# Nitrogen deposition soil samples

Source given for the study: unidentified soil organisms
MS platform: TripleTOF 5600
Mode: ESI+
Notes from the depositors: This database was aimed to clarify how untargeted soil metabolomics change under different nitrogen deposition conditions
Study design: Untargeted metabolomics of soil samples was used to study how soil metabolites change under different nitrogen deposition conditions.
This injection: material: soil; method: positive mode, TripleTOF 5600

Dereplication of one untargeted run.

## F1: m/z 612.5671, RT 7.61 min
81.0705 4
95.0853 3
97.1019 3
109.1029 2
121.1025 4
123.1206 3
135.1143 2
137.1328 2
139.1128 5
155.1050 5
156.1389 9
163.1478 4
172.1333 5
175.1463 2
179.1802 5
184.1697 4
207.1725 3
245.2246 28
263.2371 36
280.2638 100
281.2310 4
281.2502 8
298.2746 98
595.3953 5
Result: Composition C36H74N3O4+; not identified further. This ion alone may not settle the call.
Assigned peaks: 298.2746 = C18H36NO2+; 280.2638 = C18H34NO+; 263.2371 = C18H31O+; 245.2246 = C18H29+; 179.1802 = C13H23+; 172.1333 = C9H18NO2+; 156.1389 = C9H18NO+; 81.0705 = C6H9+

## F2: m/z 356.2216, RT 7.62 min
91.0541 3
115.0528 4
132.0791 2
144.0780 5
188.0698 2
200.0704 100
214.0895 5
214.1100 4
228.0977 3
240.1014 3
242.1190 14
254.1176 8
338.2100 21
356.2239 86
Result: Composition C22H30NO3+; not identified further. Likely class: Pyridines and derivatives.
Assigned peaks: 356.2239 = C22H30NO3+ (precursor); 338.2100 = C22H28NO2+ loss of H2O; 254.1176 = C16H16NO2+; 242.1190 = C15H16NO2+; 200.0704 = C12H10NO2+

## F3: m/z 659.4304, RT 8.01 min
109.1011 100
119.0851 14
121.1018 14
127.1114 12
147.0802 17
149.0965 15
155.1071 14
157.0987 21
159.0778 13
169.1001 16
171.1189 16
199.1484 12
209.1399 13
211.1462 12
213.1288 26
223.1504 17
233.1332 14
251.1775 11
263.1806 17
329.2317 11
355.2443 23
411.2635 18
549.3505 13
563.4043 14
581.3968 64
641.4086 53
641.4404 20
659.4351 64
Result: [M+H]+ of C42H58O6: Fucoxanthin, CC(=O)OC1CC(C)(C)C(=C=CC(C)=CC=CC(C)=CC=CC=C(C)C=CC=C(C)C(=O)CC23OC2(C)CC(O)CC3(C)C)C(C)(O)C1, or an isomer much like it. Likely class: Prenol lipids.
Assigned peaks: 659.4351 = C42H59O6+ (precursor); 581.3968 = C40H53O3+ loss of C2H6O3; 329.2317 = C18H33O5+; 263.1806 = C20H23+; 251.1775 = C19H23+; 233.1332 = C18H17+; 199.1484 = C15H19+; 169.1001 = C13H13+; 155.1071 = C9H15O2+; 149.0965 = C10H13O+; 147.0802 = C10H11O+; 127.1114 = C8H15O+; 121.1018 = C9H13+; 119.0851 = C9H11+; 109.1011 = C8H13+
Possible structures for C42H58O6 [M+H]+ (probability): Fucoxanthin, CC(=O)OC1CC(C)(C)C(=C=CC(C)=CC=CC(C)=CC=CC=C(C)C=CC=C(C)C(=O)CC23OC2(C)CC(O)CC3(C)C)C(C)(O)C1 0.33; CC(=O)OC1CC(O)C(=C=C(C)C(C)=CC=CC(C)=CC=CC=C(C)C=CC=C(C)C(=O)CC23OC2(C)CC(O)CC3(C)C)C(C)(C)C1 0.11; something else 0.56

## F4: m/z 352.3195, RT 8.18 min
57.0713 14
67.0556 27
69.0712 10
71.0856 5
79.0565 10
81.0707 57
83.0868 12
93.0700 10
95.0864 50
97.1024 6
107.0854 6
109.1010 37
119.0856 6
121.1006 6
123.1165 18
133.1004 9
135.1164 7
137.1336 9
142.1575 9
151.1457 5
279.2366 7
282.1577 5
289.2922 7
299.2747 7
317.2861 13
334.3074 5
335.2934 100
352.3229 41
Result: Ion C22H42NO2+, likely [M+NH4]+ of C22H38O2; structure open. Likely class: Fatty Acyls.
Assigned peaks: 352.3229 = C22H42NO2+ (precursor); 335.2934 = C22H39O2+ loss of NH3; 299.2747 = C22H35+ loss of 2 H2O + NH3; 135.1164 = C10H15+; 133.1004 = C10H13+; 123.1165 = C9H15+; 121.1006 = C9H13+; 119.0856 = C9H11+; 109.1010 = C8H13+; 107.0854 = C8H11+; 95.0864 = C7H11+; 93.0700 = C7H9+; 81.0707 = C6H9+; 71.0856 = C5H11+

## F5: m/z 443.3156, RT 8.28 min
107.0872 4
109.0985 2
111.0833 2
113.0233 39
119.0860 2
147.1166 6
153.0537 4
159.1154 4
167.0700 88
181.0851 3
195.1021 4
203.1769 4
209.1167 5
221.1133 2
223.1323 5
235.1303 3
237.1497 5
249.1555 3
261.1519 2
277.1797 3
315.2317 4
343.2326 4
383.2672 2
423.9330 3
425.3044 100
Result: Composition C28H43O4+; not identified further. Likely class: Prenol lipids.
Assigned peaks: 425.3044 = C28H41O3+ loss of H2O; 315.2317 = C21H31O2+; 237.1497 = C14H21O3+; 223.1323 = C13H19O3+; 209.1167 = C12H17O3+; 167.0700 = C9H11O3+; 153.0537 = C8H9O3+; 147.1166 = C11H15+; 113.0233 = C5H5O3+

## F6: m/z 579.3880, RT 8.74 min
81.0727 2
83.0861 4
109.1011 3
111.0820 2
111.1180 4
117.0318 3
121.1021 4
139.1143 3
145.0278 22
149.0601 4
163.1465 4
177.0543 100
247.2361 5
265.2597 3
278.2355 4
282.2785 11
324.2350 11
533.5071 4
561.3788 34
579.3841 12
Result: Ion C33H55O8+, likely [M+H]+ of C33H54O8; structure open.
Assigned peaks: 579.3841 = C33H55O8+ (precursor); 561.3788 = C33H53O7+ loss of H2O; 177.0543 = C10H9O3+; 145.0278 = C9H5O2+
Possible structures for C33H54O8 [M+H]+ (probability): COc1cc(C=CC(=O)OCCCCCCCCCCCCCCCCCCCC(=O)OCC(O)CO)ccc1O (in silico) 0.20; something else 0.80

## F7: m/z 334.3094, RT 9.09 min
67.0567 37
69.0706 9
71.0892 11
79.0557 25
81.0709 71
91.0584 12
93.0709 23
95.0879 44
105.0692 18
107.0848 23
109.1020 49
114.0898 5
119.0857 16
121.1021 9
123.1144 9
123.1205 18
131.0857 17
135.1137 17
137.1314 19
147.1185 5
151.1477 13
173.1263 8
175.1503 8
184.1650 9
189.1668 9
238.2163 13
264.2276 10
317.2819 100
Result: Composition C22H40NO+; not identified further.
Assigned peaks: 317.2819 = C22H37O+ loss of NH3; 238.2163 = C15H28NO+ loss of C7H12; 151.1477 = C11H19+; 137.1314 = C10H17+; 131.0857 = C10H11+; 121.1021 = C9H13+; 119.0857 = C9H11+; 109.1020 = C8H13+; 107.0848 = C8H11+; 105.0692 = C8H9+; 93.0709 = C7H9+; 81.0709 = C6H9+; 69.0706 = C5H9+

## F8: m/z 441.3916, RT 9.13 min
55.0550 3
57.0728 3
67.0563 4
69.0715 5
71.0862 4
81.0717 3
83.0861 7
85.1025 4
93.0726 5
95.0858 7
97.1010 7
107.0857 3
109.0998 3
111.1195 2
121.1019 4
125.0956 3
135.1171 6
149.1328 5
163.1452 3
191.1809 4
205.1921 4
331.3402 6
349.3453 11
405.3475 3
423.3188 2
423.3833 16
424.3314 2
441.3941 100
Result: Composition C27H53O4+; not identified further. Likely class: Glycerolipids.
Assigned peaks: 441.3941 = C27H53O4+ (precursor); 423.3833 = C27H51O3+ loss of H2O; 349.3453 = C24H45O+ loss of C3H8O3; 149.1328 = C11H17+; 135.1171 = C10H15+; 125.0956 = C8H13O+; 121.1019 = C9H13+; 107.0857 = C8H11+; 97.1010 = C7H13+; 95.0858 = C7H11+; 83.0861 = C6H11+; 71.0862 = C5H11+; 55.0550 = C4H7+

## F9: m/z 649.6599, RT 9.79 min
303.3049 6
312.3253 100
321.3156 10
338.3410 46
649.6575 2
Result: Best ion formula, uncertain: C42H85N2O2+.
Assigned peaks: 649.6575 = C42H85N2O2+ (precursor); 338.3410 = C22H44NO+; 321.3156 = C22H41O+; 312.3253 = C20H42NO+; 303.3049 = C22H39+

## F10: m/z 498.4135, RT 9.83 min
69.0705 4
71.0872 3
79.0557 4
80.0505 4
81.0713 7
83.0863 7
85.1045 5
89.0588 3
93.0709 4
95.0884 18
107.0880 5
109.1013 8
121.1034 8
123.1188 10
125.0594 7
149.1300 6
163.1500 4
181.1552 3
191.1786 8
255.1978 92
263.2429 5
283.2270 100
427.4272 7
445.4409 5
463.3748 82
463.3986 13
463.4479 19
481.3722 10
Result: Composition C29H56NO5+; not identified further.
Assigned peaks: 463.3986 = C29H53NO3+•; 463.3748 = C29H51O4+ loss of H2O + NH3; 283.2270 = C17H31O3+; 255.1978 = C18H25N+•; 191.1786 = C14H23+; 125.0594 = C7H9O2+; 109.1013 = C8H13+; 83.0863 = C6H11+

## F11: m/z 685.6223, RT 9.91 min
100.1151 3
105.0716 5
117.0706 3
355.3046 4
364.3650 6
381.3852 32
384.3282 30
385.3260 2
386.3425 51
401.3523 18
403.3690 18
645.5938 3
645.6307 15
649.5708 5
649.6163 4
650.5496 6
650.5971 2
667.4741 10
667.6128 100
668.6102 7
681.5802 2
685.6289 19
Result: Ion C44H81N2O3+, likely [M+H]+ of C44H80N2O3; structure open.
Assigned peaks: 685.6289 = C44H81N2O3+ (precursor); 667.6128 = C44H79N2O2+ loss of H2O; 403.3690 = C26H47N2O+; 401.3523 = C26H45N2O+; 386.3425 = C26H44NO+; 384.3282 = C26H42NO+; 381.3852 = C24H49N2O+
Possible structures for C44H80N2O3 [M+H]+ (probability): CCCCCCCCCCCCCCCCCC(=O)NCc1cccc(CNC(=O)CCCCCCCCCCC(O)CCCCCC)c1 0.22; CCCCCCCCCCCCCCCCCC(=O)NCc1cccc(CNC(=O)CCCCCCCCCCCCCCCCCO)c1 (in silico) 0.03; something else 0.75

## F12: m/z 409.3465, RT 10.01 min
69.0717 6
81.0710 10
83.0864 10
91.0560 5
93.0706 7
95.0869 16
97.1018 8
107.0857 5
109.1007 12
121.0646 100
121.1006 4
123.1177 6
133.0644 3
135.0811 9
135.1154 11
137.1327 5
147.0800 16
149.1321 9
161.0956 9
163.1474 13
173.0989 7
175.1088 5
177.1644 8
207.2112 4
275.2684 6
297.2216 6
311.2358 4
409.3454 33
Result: Ion C29H45O+, likely [M+H]+ of C29H44O; structure open. Likely class: Steroids and steroid derivatives.
Assigned peaks: 409.3454 = C29H45O+ (precursor); 311.2358 = C22H31O+ loss of C7H14; 297.2216 = C21H29O+; 207.2112 = C15H27+; 177.1644 = C13H21+; 163.1474 = C12H19+; 161.0956 = C11H13O+; 149.1321 = C11H17+; 147.0800 = C10H11O+; 137.1327 = C10H17+; 135.0811 = C9H11O+; 123.1177 = C9H15+; 121.1006 = C9H13+; 121.0646 = C8H9O+; 109.1007 = C8H13+; 107.0857 = C8H11+; 97.1018 = C7H13+; 93.0706 = C7H9+; 83.0864 = C6H11+
Possible structures for C29H44O [M+H]+ (probability): C=C(C)C(CC)CCC(C)C1CCC2C3CCC4=CC(=O)C=CC4(C)C3CCC12C (in silico) 0.14; something else 0.86

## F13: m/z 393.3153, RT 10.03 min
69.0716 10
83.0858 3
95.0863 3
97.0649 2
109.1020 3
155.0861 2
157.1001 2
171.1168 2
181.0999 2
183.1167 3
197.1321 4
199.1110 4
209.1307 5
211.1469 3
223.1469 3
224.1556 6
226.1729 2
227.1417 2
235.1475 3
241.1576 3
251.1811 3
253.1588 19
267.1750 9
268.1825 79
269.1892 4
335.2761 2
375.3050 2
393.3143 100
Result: Composition C28H41O+; not identified further.
Assigned peaks: 393.3143 = C28H41O+ (precursor); 269.1892 = C19H25O+; 268.1825 = C19H24O+•; 267.1750 = C19H23O+; 253.1588 = C18H21O+; 199.1110 = C14H15O+; 197.1321 = C15H17+; 183.1167 = C14H15+

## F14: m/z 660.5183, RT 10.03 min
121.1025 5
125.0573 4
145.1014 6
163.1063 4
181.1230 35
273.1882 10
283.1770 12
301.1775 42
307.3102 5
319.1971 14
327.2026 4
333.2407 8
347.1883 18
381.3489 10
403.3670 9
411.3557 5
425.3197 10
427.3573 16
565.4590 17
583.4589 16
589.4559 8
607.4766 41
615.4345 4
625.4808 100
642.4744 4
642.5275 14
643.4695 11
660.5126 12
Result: Composition C40H70NO6+; not identified further.
Assigned peaks: 660.5126 = C40H70NO6+ (precursor); 625.4808 = C40H65O5+ loss of H2O + NH3; 607.4766 = C36H65NO6+•; 583.4589 = C37H61NO4+•; 565.4590 = C38H61O3+ loss of C2H9NO3; 427.3573 = C29H47O2+; 381.3489 = C28H45+; 333.2407 = C21H33O3+; 283.1770 = C15H25NO4+•; 181.1230 = C11H17O2+; 145.1014 = C11H13+

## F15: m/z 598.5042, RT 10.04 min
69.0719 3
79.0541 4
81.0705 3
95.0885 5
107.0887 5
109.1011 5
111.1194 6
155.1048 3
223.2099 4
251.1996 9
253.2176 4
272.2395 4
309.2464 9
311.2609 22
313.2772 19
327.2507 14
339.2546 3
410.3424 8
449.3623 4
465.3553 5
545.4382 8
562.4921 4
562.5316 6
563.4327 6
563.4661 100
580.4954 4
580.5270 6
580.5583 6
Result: Composition C35H68NO6+; not identified further.
Assigned peaks: 580.4954 = C35H66NO5+ loss of H2O; 563.4661 = C35H63O5+ loss of H2O + NH3; 327.2507 = C19H35O4+; 313.2772 = C22H35N+•; 311.2609 = C22H33N+•; 251.1996 = C16H27O2+; 109.1011 = C8H13+

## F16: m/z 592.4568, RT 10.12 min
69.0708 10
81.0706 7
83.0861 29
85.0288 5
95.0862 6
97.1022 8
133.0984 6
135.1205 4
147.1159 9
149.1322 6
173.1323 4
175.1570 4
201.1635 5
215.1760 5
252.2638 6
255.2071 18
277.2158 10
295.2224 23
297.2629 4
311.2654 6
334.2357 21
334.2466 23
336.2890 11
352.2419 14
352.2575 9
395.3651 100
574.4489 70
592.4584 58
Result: Composition C35H62NO6+; not identified further. Likely class: Steroids and steroid derivatives.
Assigned peaks: 592.4584 = C35H62NO6+ (precursor); 574.4489 = C35H60NO5+ loss of H2O; 395.3651 = C29H47+; 336.2890 = C21H38NO2+; 334.2357 = C20H32NO3+; 277.2158 = C18H29O2+; 201.1635 = C15H21+; 173.1323 = C13H17+; 149.1322 = C11H17+; 147.1159 = C11H15+; 97.1022 = C7H13+; 95.0862 = C7H11+; 85.0288 = C4H5O2+; 83.0861 = C6H11+; 81.0706 = C6H9+; 69.0708 = C5H9+

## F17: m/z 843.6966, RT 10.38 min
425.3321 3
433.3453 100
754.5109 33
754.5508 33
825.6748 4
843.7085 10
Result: Composition C58H92NaO2+; not identified further. This ion alone may not settle the call.

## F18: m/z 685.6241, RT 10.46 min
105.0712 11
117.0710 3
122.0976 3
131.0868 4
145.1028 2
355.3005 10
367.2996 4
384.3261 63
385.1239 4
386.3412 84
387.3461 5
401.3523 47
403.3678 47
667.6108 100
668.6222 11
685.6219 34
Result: Best ion formula, uncertain: C44H81N2O3+.
Assigned peaks: 685.6219 = C44H81N2O3+ (precursor); 668.6222 = C44H80N2O2+•; 667.6108 = C44H79N2O2+ loss of H2O; 403.3678 = C26H47N2O+; 401.3523 = C26H45N2O+; 386.3412 = C26H44NO+; 384.3261 = C26H42NO+; 367.2996 = C26H39O+; 355.3005 = C25H39O+

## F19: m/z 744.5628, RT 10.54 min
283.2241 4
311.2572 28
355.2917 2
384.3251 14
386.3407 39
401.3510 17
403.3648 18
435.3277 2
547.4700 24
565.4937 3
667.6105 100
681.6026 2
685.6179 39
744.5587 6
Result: Formula only (level 4): ion C41H78NO10+; adduct uncertain.
Assigned peaks: 744.5587 = C41H78NO10+ (precursor); 547.4700 = C35H63O4+; 386.3407 = C26H44NO+; 384.3251 = C26H42NO+; 311.2572 = C19H35O3+

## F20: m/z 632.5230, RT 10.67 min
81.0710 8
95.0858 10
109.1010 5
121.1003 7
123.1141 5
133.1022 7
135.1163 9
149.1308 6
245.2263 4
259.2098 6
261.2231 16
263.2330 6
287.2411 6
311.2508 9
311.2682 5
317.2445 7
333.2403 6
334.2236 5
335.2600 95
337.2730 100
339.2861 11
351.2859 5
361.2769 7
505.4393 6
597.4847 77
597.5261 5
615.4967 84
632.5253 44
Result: Composition C39H70NO5+; not identified further.
Assigned peaks: 632.5253 = C39H70NO5+ (precursor); 615.4967 = C39H67O5+ loss of NH3; 597.4847 = C39H65O4+ loss of H2O + NH3; 505.4393 = C36H57O+; 337.2730 = C21H37O3+; 333.2403 = C21H33O3+; 245.2263 = C18H29+; 135.1163 = C10H15+; 133.1022 = C10H13+; 121.1003 = C9H13+; 109.1010 = C8H13+; 95.0858 = C7H11+
